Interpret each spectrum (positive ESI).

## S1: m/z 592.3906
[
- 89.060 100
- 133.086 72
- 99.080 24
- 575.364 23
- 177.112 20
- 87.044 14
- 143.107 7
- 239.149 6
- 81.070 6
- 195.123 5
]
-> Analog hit: dodecaethylene glycol | OCCOCCOCCOCCOCCOCCOCCOCCOCCOCCOCCOCCO | [M+NH4]+ | delta +28.0313 | +C2H4. (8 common, 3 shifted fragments) So [M+NH4]+ of C26H54O13. The scaffold is a hypothesis. Elutes at 5.4 min.

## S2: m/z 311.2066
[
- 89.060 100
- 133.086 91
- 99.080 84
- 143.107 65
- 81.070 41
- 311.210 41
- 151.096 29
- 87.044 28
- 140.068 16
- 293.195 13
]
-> C14H31O7+; most likely C14H30O7 as [M+H]+. No structure assigned. Elutes at 4.2 min.

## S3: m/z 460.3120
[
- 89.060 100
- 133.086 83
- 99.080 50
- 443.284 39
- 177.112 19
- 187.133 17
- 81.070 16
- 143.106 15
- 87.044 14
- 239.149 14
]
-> Peaks explained: 443.284 C20H43O10+, 133.086 C6H13O3+, 99.080 C6H11O+, 89.060 C4H9O2+. C20H46NO10+; most likely C20H42O10 as [M+NH4]+. No structure assigned. Elutes at 4.9 min.

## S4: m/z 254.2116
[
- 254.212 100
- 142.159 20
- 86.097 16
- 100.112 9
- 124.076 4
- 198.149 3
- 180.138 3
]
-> Composition C15H28NO2+; not identified further. Elutes at 4.8 min.

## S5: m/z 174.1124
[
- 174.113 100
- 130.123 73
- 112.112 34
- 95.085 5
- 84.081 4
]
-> Composition C8H16NO3+; not identified further. Possibly formed in the source. Elutes at 4.7 min.

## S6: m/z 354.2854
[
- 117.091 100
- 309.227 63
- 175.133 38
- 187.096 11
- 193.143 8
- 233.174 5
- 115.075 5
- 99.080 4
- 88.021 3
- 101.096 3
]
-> C17H40NO6+; most likely C17H36O6 as [M+NH4]+. No structure assigned. Elutes at 5.4 min.
Ranked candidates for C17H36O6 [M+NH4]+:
- CCOCC(C)OCC(C)OCC(C)OCC(C)OCC(C)O, p=0.43
- CCOC(C)COC(C)COC(C)COC(C)COC(C)CO, p=0.11
- CCOCCCOCCCOCCCOCCCOCCCO (in silico), p=0.03
- something else, p=0.43

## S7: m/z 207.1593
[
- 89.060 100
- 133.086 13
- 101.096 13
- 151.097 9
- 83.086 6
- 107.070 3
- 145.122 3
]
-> Fragment formulas: 133.086 C6H13O3+, 89.060 C4H9O2+. Composition C10H23O4+; not identified further. Elutes at 5.3 min.

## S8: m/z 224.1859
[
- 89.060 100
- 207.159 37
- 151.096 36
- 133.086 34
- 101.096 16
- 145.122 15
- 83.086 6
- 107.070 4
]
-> Fragments: 207.159 C10H23O4+, 151.096 C6H15O4+, 101.096 C6H13O+, 89.060 C4H9O2+. Best structure, with high confidence: Triethylene glycol monobutyl ether, CCCCOCCOCCOCCO (C10H22O4, [M+NH4]+). Elutes at 5.3 min.
Ranked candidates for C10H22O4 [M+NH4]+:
- Triethylene glycol monobutyl ether, CCCCOCCOCCOCCO, p=0.96
- something else, p=0.04

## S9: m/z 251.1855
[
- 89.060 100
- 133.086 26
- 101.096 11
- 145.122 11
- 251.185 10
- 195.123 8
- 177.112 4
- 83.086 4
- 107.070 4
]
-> Neutral formula C12H26O5 ([M+H]+); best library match Tetraethyleneglycol monobutyl ether, SMILES CCCCOCCOCCOCCOCCO. No standard was run, so an isomer is possible. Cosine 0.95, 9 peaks. Elutes at 5.6 min.

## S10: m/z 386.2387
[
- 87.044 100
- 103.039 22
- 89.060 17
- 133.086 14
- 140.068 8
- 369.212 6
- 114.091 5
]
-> C16H36NO9+; most likely C16H32O9 as [M+NH4]+. No structure assigned. Elutes at 4.4 min.
Ranked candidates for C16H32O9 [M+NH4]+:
- CC(=O)OCCOCCOCCOCCOCCOCCOCCO (in silico), p=0.07
- COC(=O)CCOCCOCCOCCOCCOCCOCCO, p=0.03
- something else, p=0.90

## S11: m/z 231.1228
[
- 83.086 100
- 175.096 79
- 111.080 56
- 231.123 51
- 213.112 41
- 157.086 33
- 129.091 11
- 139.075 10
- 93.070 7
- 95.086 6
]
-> Composition C11H19O5+; not identified further. Elutes at 4.2 min.

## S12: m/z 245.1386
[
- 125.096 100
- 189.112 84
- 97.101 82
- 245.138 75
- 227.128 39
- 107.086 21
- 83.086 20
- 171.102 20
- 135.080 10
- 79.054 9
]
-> Peaks explained: 189.112 C9H17O4+, 125.096 C8H13O+. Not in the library, but it fragments like Diethyl 2-methyl-3-oxosuccinate (CCOC(=O)C(=O)C(C)C(=O)OCC) offset by +42.0470 = +C3H6. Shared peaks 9, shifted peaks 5. Formula C12H20O5, [M+H]+. The link is tentative. Elutes at 5.0 min.

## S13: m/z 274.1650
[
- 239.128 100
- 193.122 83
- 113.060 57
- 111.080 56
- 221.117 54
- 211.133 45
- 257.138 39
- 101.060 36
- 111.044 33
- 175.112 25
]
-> Fragment formulas: 239.128 C13H19O4+, 193.122 C12H17O2+, 113.060 C6H9O2+. Composition C13H24NO5+; not identified further. Elutes at 5.1 min.

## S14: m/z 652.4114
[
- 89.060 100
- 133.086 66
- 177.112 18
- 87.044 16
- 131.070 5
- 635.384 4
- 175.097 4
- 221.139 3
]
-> Main product ions: 177.112 C8H17O4+, 175.097 C8H15O4+, 133.086 C6H13O3+, 131.070 C6H11O3+, 89.060 C4H9O2+, 87.044 C4H7O2+. Formula C28H58O15, ion [M+NH4]+. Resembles HO-PEG14-OH (OCCOCCOCCOCCOCCOCCOCCOCCOCCOCCOCCOCCOCCOCCO) but not peak for peak; possibly an isomer. Elutes at 4.8 min.

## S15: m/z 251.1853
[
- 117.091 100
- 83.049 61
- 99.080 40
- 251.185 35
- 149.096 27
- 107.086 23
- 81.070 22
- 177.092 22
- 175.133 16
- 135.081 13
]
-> C12H27O5+; most likely C12H26O5 as [M+H]+. No structure assigned. Elutes at 4.7 min.

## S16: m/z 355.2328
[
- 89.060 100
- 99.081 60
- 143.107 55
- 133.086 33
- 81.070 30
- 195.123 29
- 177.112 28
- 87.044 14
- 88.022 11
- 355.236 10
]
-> C16H35O8+; most likely C16H34O8 as [M+H]+. No structure assigned. Class: Organooxygen compounds. Elutes at 4.4 min.
Ranked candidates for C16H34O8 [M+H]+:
- CCC(CO)(COCCOCCO)COCCOCCOCCO (in silico), p=0.15
- something else, p=0.85

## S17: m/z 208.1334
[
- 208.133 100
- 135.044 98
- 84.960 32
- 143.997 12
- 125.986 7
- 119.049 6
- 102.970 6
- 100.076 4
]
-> Composition C12H18NO2+; not identified further. Class: Benzene and substituted derivatives. Elutes at 5.1 min.

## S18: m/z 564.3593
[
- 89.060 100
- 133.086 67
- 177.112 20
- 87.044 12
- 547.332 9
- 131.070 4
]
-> C24H50O13, seen as [M+NH4]+. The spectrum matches dodecaethylene glycol, OCCOCCOCCOCCOCCOCCOCCOCCOCCOCCOCCOCCO (MSI level 2). Elutes at 4.5 min.

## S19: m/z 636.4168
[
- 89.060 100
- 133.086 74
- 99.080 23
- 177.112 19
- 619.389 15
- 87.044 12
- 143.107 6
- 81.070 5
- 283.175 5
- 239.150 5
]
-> Fragment formulas: 133.086 C6H13O3+, 99.080 C6H11O+, 89.060 C4H9O2+. C28H62NO14+; most likely C28H58O14 as [M+NH4]+. No structure assigned. Elutes at 5.5 min.

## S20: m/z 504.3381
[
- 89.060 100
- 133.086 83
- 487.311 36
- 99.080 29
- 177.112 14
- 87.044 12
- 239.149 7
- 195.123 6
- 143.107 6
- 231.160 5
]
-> C22H50NO11+; most likely C22H46O11 as [M+NH4]+. No structure assigned. Elutes at 5.1 min.

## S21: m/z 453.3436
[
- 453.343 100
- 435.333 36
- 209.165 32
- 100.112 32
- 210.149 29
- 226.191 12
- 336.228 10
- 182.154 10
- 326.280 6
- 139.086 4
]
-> Fragment formulas: 435.333 C24H43N4O3+, 210.149 C12H20NO2+, 209.165 C12H21N2O+, 100.112 C6H14N+. Composition C24H45N4O4+; not identified further. Elutes at 4.7 min.

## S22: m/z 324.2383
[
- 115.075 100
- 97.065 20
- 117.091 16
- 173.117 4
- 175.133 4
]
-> C15H34NO6+; most likely C15H30O6 as [M+NH4]+. No structure assigned. Elutes at 5.5 min.

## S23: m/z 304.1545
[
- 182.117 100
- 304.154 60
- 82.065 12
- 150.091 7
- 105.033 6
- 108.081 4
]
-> Neutral formula C17H21NO4 ([M+H]+); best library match Cocaine, SMILES COC(=O)C1C(OC(=O)c2ccccc2)CC2CCC1N2C. Elutes at 5.0 min.

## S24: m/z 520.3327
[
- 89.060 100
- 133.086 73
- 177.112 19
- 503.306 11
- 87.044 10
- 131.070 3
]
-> [M+NH4]+, C22H46O12, OCCOCCOCCOCCOCCOCCOCCOCCOCCOCCOCCO, undecaethylene glycol [level 2]. Elutes at 4.3 min.

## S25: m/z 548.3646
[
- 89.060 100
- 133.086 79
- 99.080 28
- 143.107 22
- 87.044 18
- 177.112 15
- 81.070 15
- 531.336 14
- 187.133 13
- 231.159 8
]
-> Main product ions: 143.107 C8H15O2+, 133.086 C6H13O3+, 99.080 C6H11O+, 89.060 C4H9O2+. C24H54NO12+; most likely C24H50O12 as [M+NH4]+. No structure assigned. Elutes at 5.3 min.

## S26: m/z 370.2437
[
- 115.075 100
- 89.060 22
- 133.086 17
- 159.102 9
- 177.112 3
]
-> Peaks explained: 159.102 C8H15O3+, 133.086 C6H13O3+, 115.075 C6H11O2+, 89.060 C4H9O2+. C16H36NO8+; most likely C16H32O8 as [M+NH4]+. No structure assigned. Elutes at 4.4 min.

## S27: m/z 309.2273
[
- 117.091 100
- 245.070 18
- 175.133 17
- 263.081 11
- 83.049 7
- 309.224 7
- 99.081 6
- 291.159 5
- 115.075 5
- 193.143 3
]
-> Fragments: 175.133 C9H19O3+, 117.091 C6H13O2+, 115.075 C6H11O2+, 99.081 C6H11O+, 83.049 C5H7O+. C15H33O6+; most likely C15H32O6 as [M+H]+. No structure assigned. Class: Organooxygen compounds. Elutes at 5.4 min.
Ranked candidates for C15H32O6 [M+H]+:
- PPG (5), CC(O)COC(C)COC(C)COC(C)COC(C)CO, p=0.19
- OCCCOCCCOCCCOCCCOCCCO, p=0.10
- CC(O)COCC(C)OC(C)COCC(C)OC(C)CO, p=0.08
- CC(O)COC(C)COCC(C)OCC(C)OCC(C)O, p=0.05
- CC(O)COCC(C)OCC(C)OCC(C)OCC(C)O (in silico), p=0.03
- something else, p=0.55

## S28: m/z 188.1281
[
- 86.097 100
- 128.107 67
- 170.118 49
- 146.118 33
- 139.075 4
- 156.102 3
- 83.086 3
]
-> C9H18NO3+; most likely C9H17NO3 as [M+H]+. No structure assigned. Elutes at 4.6 min.

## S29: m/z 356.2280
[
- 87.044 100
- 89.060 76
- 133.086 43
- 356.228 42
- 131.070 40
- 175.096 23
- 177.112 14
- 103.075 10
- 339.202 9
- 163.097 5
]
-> C15H34NO8+; most likely C15H30O8 as [M+NH4]+. No structure assigned. Elutes at 4.3 min.
Ranked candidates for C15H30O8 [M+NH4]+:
- COCCOCCOCCOCCOCCOCCC(=O)OC, p=0.40
- COCCOCCOCCOCCOCCOCCOCC=O, p=0.04
- something else, p=0.56

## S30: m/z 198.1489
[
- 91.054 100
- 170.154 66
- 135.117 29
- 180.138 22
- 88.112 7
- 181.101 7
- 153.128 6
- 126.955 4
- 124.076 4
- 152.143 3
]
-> Composition C11H20NO2+; not identified further. Elutes at 4.8 min.

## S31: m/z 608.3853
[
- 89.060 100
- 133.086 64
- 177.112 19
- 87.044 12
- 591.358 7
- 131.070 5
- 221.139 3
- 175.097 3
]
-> Formula C26H54O14, ion [M+NH4]+. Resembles HO-PEG13-OH (OCCOCCOCCOCCOCCOCCOCCOCCOCCOCCOCCOCCOCCO) but not peak for peak; possibly an isomer. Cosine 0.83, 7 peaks. Elutes at 4.6 min.

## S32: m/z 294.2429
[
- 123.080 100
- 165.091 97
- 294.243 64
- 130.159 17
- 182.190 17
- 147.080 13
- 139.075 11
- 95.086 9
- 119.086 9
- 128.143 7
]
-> Assigned ions: 165.091 C10H13O2+, 123.080 C8H11O+. Composition C18H32NO2+; not identified further. Elutes at 5.6 min.

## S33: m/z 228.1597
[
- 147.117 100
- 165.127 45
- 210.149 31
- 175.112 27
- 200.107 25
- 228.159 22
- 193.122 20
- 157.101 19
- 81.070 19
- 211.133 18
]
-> Composition C12H22NO3+; not identified further. Elutes at 5.6 min.

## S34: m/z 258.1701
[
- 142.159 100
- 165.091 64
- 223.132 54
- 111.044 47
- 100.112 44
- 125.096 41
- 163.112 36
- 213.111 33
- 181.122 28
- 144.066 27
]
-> Composition C13H24NO4+; not identified further. Elutes at 4.2 min.

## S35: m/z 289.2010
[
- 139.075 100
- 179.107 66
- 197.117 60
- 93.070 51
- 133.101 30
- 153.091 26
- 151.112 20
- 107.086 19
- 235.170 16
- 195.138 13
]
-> Composition C15H29O5+; not identified further. Elutes at 4.7 min.

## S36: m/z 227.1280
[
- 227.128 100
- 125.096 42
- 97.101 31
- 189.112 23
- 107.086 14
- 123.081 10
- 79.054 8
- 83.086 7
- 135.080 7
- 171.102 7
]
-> Composition C12H19O4+; not identified further. Elutes at 5.0 min.

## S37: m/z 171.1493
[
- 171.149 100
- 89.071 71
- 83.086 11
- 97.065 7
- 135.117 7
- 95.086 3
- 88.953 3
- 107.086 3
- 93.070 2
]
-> C9H19N2O+; most likely C9H18N2O as [M+H]+. No structure assigned. Elutes at 5.7 min.
Ranked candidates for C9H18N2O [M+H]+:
- 2-amino-N-cyclohexylpropanamide, CC(N)C(=O)NC1CCCCC1, p=0.08
- 2-(methylamino)-N-(1-methylcyclopentyl)acetamide, CNCC(=O)NC1(C)CCCC1, p=0.04
- 1-Cyclohexyl-3-ethylurea, CCNC(=O)NC1CCCCC1, p=0.04
- something else, p=0.84

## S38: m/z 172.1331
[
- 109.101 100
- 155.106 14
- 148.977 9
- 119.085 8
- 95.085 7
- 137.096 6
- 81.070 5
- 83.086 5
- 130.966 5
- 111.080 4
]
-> Main product ions: 155.106 C9H15O2+, 137.096 C9H13O+, 119.085 C9H11+, 109.101 C8H13+, 95.085 C7H11+, 81.070 C6H9+. Composition C9H18NO2+; not identified further. Elutes at 4.3 min.

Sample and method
Source given for the study: environmental samples
Acquired on: Q Exactive
Preparation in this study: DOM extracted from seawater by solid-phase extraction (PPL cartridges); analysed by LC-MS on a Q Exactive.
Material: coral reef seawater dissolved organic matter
Setting: coral reef
Method: Q Exactive LC-MS
Extract: solid-phase extraction (PPL)
Dataset: DOM - Curacao Coral Reef
MassIVE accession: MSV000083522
